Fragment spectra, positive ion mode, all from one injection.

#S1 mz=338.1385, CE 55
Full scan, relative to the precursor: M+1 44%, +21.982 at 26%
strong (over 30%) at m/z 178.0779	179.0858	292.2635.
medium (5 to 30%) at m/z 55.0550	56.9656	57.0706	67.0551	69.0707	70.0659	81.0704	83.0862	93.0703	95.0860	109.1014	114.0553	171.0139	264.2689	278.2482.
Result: Composition C20H20NO4+; not identified further. Elutes at 11.2 min.
Peak formulas, by exact mass: 55.0550: C4H7+; 57.0706: C4H9+; 67.0551: C5H7+; 69.0707: C5H9+; 70.0659: C4H8N+; 81.0704: C6H9+; 83.0862: C6H11+; 93.0703: C7H9+; 95.0860: C7H11+; 109.1014: C8H13+; 114.0553: C5H8NO2+; 178.0779: C14H10+•; 179.0858: C14H11+

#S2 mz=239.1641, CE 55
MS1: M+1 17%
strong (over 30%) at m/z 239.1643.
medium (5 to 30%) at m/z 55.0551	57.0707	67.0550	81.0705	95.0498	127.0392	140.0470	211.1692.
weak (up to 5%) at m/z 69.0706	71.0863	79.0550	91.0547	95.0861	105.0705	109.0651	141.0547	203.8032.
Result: C14H23O3+; most likely C14H22O3 as [M+H]+. No structure assigned. Likely class: Pyrans. Elutes at 11.2 min.
Ranked candidates for C14H22O3 [M+H]+: CCCCCCCCc1cc(OC)cc(=O)o1 (in silico), p=15%; something else, p=85%
Peak formulas, by exact mass: 55.0551: C4H7+; 57.0707: C4H9+; 67.0550: C5H7+; 69.0706: C5H9+; 71.0863: C5H11+; 79.0550: C6H7+; 81.0705: C6H9+; 91.0547: C7H7+; 95.0498: C6H7O+; 95.0861: C7H11+; 105.0705: C8H9+; 109.0651: C7H9O+; 127.0392: C6H7O3+; 140.0470: C7H8O3+•; 141.0547: C7H9O3+ (loss of C7H14); 239.1643: precursor

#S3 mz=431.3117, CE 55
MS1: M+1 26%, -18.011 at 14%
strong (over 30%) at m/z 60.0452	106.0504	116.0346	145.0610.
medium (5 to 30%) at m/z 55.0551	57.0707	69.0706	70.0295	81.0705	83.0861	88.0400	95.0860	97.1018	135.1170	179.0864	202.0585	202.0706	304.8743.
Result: C22H43N2O6+; most likely C22H42N2O6 as [M+H]+. No structure assigned. Elutes at 11.2 min.
Ranked candidates for C22H42N2O6 [M+H]+: N-3-hydroxy-13-methyl-hexadecanoyl glycyl-serine, CC(C)CCCCCCCCCCCC(O)CC(=O)NCC(=O)NC(CO)C(=O)O, p=10%; something else, p=90%
Peak formulas, by exact mass: 55.0551: C4H7+; 57.0707: C4H9+; 60.0452: C2H6NO+; 69.0706: C5H9+; 70.0295: C3H4NO+; 81.0705: C6H9+; 83.0861: C6H11+; 88.0400: C3H6NO2+; 95.0860: C7H11+; 97.1018: C7H13+; 106.0504: C3H8NO3+; 116.0346: C4H6NO3+; 135.1170: C10H15+; 145.0610: C5H9N2O3+; 179.0864: C14H11+; 202.0585: C7H10N2O5+•

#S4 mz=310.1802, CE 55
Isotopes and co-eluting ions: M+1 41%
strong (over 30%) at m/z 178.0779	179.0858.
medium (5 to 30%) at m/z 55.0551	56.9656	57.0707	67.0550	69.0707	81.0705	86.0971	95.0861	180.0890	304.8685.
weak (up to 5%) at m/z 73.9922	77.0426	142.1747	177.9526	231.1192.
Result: Composition C20H24NO2+; not identified further. Elutes at 11.2 min.
Peak formulas, by exact mass: 55.0551: C4H7+; 57.0707: C4H9+; 67.0550: C5H7+; 69.0707: C5H9+; 81.0705: C6H9+; 86.0971: C5H12N+; 95.0861: C7H11+; 178.0779: C14H10+•; 179.0858: C14H11+

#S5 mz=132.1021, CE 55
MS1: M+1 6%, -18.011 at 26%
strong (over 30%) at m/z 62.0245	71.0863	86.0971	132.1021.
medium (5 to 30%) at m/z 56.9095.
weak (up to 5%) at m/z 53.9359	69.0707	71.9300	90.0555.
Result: C6H14NO2+; most likely C6H13NO2 as [M+H]+. No structure assigned. Elutes at 11.2 min.
Ranked candidates for C6H13NO2 [M+H]+: 2-methylbutylcarbamic acid, CCC(C)CNC(=O)O, p=7%; N-hydroxy-N-(3-methylbutyl)formamide, CC(C)CCN(O)C=O, p=4%; (3-methylbutylamino) formate, CC(C)CCNOC=O, p=3%; something else, p=86%
Peak formulas, by exact mass: 62.0245: CH4NO2+ (loss of C5H10); 69.0707: C5H9+ (loss of CH5NO2); 71.0863: C5H11+ (loss of CH3NO2); 86.0971: C5H12N+ (loss of CH2O2); 90.0555: C3H8NO2+ (loss of C3H6); 132.1021: precursor

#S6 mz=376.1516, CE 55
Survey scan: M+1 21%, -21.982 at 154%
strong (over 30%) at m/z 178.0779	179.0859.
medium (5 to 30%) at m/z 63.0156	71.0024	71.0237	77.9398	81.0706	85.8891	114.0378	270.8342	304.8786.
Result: Composition C21H23NNaO4+; not identified further. Another ion of the same compound would help confirm this. Elutes at 11.2 min.
Peak formulas, by exact mass: 81.0706: C6H9+; 178.0779: C14H10+•; 179.0859: C14H11+

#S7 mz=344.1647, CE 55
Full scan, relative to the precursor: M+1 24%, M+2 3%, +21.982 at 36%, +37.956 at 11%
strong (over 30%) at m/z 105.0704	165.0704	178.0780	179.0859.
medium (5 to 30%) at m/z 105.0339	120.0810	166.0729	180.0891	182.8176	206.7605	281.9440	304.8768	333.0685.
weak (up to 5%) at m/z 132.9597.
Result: C23H22NO2+; most likely C23H21NO2 as [M+H]+. No structure assigned. Elutes at 11.3 min.
Peak formulas, by exact mass: 105.0339: C7H5O+; 105.0704: C8H9+; 120.0810: C8H10N+; 165.0704: C13H9+; 178.0780: C14H10+•; 179.0859: C14H11+

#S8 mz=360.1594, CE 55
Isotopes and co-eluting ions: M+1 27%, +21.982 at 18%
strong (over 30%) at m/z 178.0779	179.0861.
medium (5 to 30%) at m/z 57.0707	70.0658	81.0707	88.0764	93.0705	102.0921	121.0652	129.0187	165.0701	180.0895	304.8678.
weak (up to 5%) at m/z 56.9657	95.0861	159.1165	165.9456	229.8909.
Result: C23H22NO3+; most likely C23H21NO3 as [M+H]+. No structure assigned. Elutes at 11.3 min.
Ranked candidates for C23H21NO3 [M+H]+: 9H-fluoren-9-ylmethyl N-[2-(4-hydroxyphenyl)ethyl]carbamate, O=C(NCCc1ccc(O)cc1)OCC1c2ccccc2-c2ccccc21 (in silico), p=9%; O=C(NC(CO)c1ccccc1)OCC1c2ccccc2-c2ccccc21, p=5%; CC(NC(=O)OCC1c2ccccc2-c2ccccc21)c1ccc(O)cc1, p=4%; something else, p=82%
Peak formulas, by exact mass: 57.0707: C4H9+; 70.0658: C4H8N+; 81.0707: C6H9+; 88.0764: C4H10NO+; 93.0705: C7H9+; 95.0861: C7H11+; 102.0921: C5H12NO+; 121.0652: C8H9O+; 165.0701: C13H9+; 178.0779: C14H10+•; 179.0861: C14H11+

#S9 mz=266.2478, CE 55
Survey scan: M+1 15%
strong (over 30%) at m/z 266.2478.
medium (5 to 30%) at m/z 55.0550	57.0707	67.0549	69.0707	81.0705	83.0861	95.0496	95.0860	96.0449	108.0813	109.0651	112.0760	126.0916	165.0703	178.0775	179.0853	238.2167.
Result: Composition C17H32NO+; not identified further. Elutes at 11.3 min.
Peak formulas, by exact mass: 55.0550: C4H7+; 57.0707: C4H9+; 67.0549: C5H7+; 69.0707: C5H9+; 81.0705: C6H9+; 83.0861: C6H11+; 95.0496: C6H7O+; 95.0860: C7H11+; 96.0449: C5H6NO+; 108.0813: C7H10N+; 109.0651: C7H9O+; 112.0760: C6H10NO+; 126.0916: C7H12NO+; 238.2167: C15H28NO+ (loss of C2H4); 266.2478: precursor

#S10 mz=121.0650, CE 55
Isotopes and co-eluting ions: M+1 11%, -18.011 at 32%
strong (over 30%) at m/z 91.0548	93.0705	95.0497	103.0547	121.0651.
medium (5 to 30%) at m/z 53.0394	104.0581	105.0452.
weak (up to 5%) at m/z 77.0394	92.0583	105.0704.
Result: Composition C8H9O+; not identified further. Possibly formed in the source. Elutes at 11.3 min.
Peak formulas, by exact mass: 53.0394: C4H5+ (loss of C4H4O); 91.0548: C7H7+ (loss of CH2O); 93.0705: C7H9+ (loss of CO); 95.0497: C6H7O+ (loss of C2H2); 103.0547: C8H7+ (loss of H2O); 121.0651: precursor

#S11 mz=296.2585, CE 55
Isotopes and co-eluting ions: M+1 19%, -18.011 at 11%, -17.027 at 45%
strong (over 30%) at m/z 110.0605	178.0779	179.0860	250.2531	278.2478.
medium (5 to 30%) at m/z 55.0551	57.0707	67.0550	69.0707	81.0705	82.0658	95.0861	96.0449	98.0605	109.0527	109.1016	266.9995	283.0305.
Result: Composition C18H34NO2+; not identified further. Elutes at 11.3 min.
Peak formulas, by exact mass: 55.0551: C4H7+; 57.0707: C4H9+; 67.0550: C5H7+; 69.0707: C5H9+; 81.0705: C6H9+; 82.0658: C5H8N+; 95.0861: C7H11+; 96.0449: C5H6NO+; 98.0605: C5H8NO+; 109.0527: C6H7NO+•; 109.1016: C8H13+; 110.0605: C6H8NO+

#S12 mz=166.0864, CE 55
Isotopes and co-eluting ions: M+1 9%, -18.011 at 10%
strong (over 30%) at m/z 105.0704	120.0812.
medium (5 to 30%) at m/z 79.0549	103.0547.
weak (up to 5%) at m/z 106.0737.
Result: C9H12NO2+; most likely C9H11NO2 as [M+H]+. No structure assigned. Elutes at 11.3 min.
Ranked candidates for C9H11NO2 [M+H]+: N-hydroxy-N-(2-phenylethyl)formamide, O=CN(O)CCc1ccccc1, p=19%; something else, p=81%
Peak formulas, by exact mass: 79.0549: C6H7+ (loss of C3H5NO2); 103.0547: C8H7+ (loss of CH5NO2); 105.0704: C8H9+ (loss of CH3NO2); 120.0812: C8H10N+ (loss of CH2O2)

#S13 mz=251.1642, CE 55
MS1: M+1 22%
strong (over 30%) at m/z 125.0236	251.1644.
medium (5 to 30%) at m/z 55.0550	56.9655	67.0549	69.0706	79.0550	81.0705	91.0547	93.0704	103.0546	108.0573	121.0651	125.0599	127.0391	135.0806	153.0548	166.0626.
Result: C15H23O3+; most likely C15H22O3 as [M+H]+. No structure assigned. Elutes at 11.4 min.
Peak formulas, by exact mass: 55.0550: C4H7+; 67.0549: C5H7+; 69.0706: C5H9+; 79.0550: C6H7+; 81.0705: C6H9+; 91.0547: C7H7+; 93.0704: C7H9+; 103.0546: C8H7+; 108.0573: C7H8O+•; 121.0651: C8H9O+; 125.0236: C6H5O3+; 125.0599: C7H9O2+; 127.0391: C6H7O3+; 135.0806: C9H11O+; 153.0548: C8H9O3+ (loss of C7H14); 166.0626: C9H10O3+•; 251.1644: precursor

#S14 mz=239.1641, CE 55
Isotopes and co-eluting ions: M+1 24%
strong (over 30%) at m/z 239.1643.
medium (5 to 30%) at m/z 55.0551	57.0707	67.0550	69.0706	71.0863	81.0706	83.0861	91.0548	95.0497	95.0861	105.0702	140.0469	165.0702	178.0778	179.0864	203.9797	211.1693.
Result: C14H23O3+; most likely C14H22O3 as [M+H]+. No structure assigned. Elutes at 11.4 min.
Ranked candidates for C14H22O3 [M+H]+: CCCCCCCCc1cc(OC)cc(=O)o1 (in silico), p=7%; CCCCCCCCc1cc(O)c(C)c(=O)o1 (in silico), p=6%; something else, p=87%
Peak formulas, by exact mass: 55.0551: C4H7+; 57.0707: C4H9+; 67.0550: C5H7+; 69.0706: C5H9+; 71.0863: C5H11+; 81.0706: C6H9+; 83.0861: C6H11+; 91.0548: C7H7+; 95.0497: C6H7O+; 95.0861: C7H11+; 105.0702: C8H9+; 140.0469: C7H8O3+•; 211.1693: C13H23O2+ (loss of CO); 239.1643: precursor

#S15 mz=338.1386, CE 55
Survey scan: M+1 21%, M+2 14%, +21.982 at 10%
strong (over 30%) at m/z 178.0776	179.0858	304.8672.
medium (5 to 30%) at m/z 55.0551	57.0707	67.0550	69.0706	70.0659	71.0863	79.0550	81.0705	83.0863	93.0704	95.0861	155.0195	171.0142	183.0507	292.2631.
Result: Composition C20H20NO4+; not identified further. Elutes at 11.4 min.
Peak formulas, by exact mass: 55.0551: C4H7+; 57.0707: C4H9+; 67.0550: C5H7+; 69.0706: C5H9+; 70.0659: C4H8N+; 71.0863: C5H11+; 79.0550: C6H7+; 81.0705: C6H9+; 83.0863: C6H11+; 93.0704: C7H9+; 95.0861: C7H11+; 178.0776: C14H10+•; 179.0858: C14H11+

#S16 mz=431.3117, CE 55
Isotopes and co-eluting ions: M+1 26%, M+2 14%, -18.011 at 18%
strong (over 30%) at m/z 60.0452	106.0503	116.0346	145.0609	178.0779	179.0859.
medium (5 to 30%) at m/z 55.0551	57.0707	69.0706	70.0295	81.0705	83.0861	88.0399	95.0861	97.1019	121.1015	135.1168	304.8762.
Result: C22H43N2O6+; most likely C22H42N2O6 as [M+H]+. No structure assigned. Elutes at 11.4 min.
Ranked candidates for C22H42N2O6 [M+H]+: N-3-hydroxy-13-methyl-hexadecanoyl glycyl-serine, CC(C)CCCCCCCCCCCC(O)CC(=O)NCC(=O)NC(CO)C(=O)O, p=10%; something else, p=90%
Peak formulas, by exact mass: 55.0551: C4H7+; 57.0707: C4H9+; 60.0452: C2H6NO+; 69.0706: C5H9+; 70.0295: C3H4NO+; 81.0705: C6H9+; 83.0861: C6H11+; 88.0399: C3H6NO2+; 95.0861: C7H11+; 97.1019: C7H13+; 106.0503: C3H8NO3+; 116.0346: C4H6NO3+; 121.1015: C9H13+; 135.1168: C10H15+; 145.0609: C5H9N2O3+; 178.0779: C14H10+•; 179.0859: C14H11+

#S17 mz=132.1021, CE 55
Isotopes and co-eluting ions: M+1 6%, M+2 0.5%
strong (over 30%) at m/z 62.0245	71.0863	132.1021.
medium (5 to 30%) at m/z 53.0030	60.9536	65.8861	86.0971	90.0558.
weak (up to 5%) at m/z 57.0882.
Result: C6H14NO2+; most likely C6H13NO2 as [M+H]+. No structure assigned. Elutes at 11.4 min.
Peak formulas, by exact mass: 53.0030: C3HO+ (loss of C3H13NO); 62.0245: CH4NO2+ (loss of C5H10); 71.0863: C5H11+ (loss of CH3NO2); 86.0971: C5H12N+ (loss of CH2O2); 90.0558: C3H8NO2+ (loss of C3H6); 132.1021: precursor

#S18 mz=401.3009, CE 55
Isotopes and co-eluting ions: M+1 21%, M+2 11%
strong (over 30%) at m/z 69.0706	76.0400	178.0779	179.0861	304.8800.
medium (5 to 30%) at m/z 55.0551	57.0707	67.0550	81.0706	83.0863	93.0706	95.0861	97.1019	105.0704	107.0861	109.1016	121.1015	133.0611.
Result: C21H41N2O5+; most likely C21H40N2O5 as [M+H]+. No structure assigned. Likely class: Carboxylic acids and derivatives. Elutes at 11.5 min.
Peak formulas, by exact mass: 55.0551: C4H7+; 57.0707: C4H9+; 67.0550: C5H7+; 69.0706: C5H9+; 76.0400: C2H6NO2+; 81.0706: C6H9+; 83.0863: C6H11+; 93.0706: C7H9+; 95.0861: C7H11+; 97.1019: C7H13+; 105.0704: C8H9+; 107.0861: C8H11+; 109.1016: C8H13+; 121.1015: C9H13+; 133.0611: C4H9N2O3+; 178.0779: C14H10+•; 179.0861: C14H11+

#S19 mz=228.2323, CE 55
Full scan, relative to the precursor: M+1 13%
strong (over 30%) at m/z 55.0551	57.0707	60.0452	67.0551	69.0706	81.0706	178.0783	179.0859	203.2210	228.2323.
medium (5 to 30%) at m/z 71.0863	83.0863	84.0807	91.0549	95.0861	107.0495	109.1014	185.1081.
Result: Composition C14H30NO+; not identified further. Elutes at 11.5 min.
Ranked candidates for C14H29NO [M+H]+: N-dodecylacetamide, CCCCCCCCCCCCNC(C)=O, p=12%; something else, p=88%
Peak formulas, by exact mass: 55.0551: C4H7+; 57.0707: C4H9+; 60.0452: C2H6NO+; 67.0551: C5H7+; 69.0706: C5H9+; 71.0863: C5H11+; 81.0706: C6H9+; 83.0863: C6H11+; 84.0807: C5H10N+; 95.0861: C7H11+; 109.1014: C8H13+; 228.2323: precursor

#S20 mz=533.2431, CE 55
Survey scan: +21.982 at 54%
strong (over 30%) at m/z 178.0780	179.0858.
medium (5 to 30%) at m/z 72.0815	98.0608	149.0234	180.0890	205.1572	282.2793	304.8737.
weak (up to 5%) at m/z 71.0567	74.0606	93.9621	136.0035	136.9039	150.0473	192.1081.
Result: C34H33N2O4+; most likely C34H32N2O4 as [M+H]+. No structure assigned. Elutes at 11.5 min.
Ranked candidates for C34H32N2O4 [M+H]+: O=C(NCCCCNC(=O)OCC1c2ccccc2-c2ccccc21)OCC1c2ccccc2-c2ccccc21 (in silico), p=23%; something else, p=77%
Peak formulas, by exact mass: 72.0815: C4H10N+; 74.0606: C3H8NO+; 98.0608: C5H8NO+; 149.0234: C8H5O3+; 178.0780: C14H10+•; 179.0858: C14H11+

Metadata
Organism or sample type: Bacteroides fragilis
Instrument: Thermo Q-Exactive HF
Sample: time: 24 h; treatment: 13C-labelled inulin tracer; method: Fmoc-derivatization-LC-HRMS; strain: ATCC 25285; material: microbial cells; sample source: Bacteroides fragilis cells
Data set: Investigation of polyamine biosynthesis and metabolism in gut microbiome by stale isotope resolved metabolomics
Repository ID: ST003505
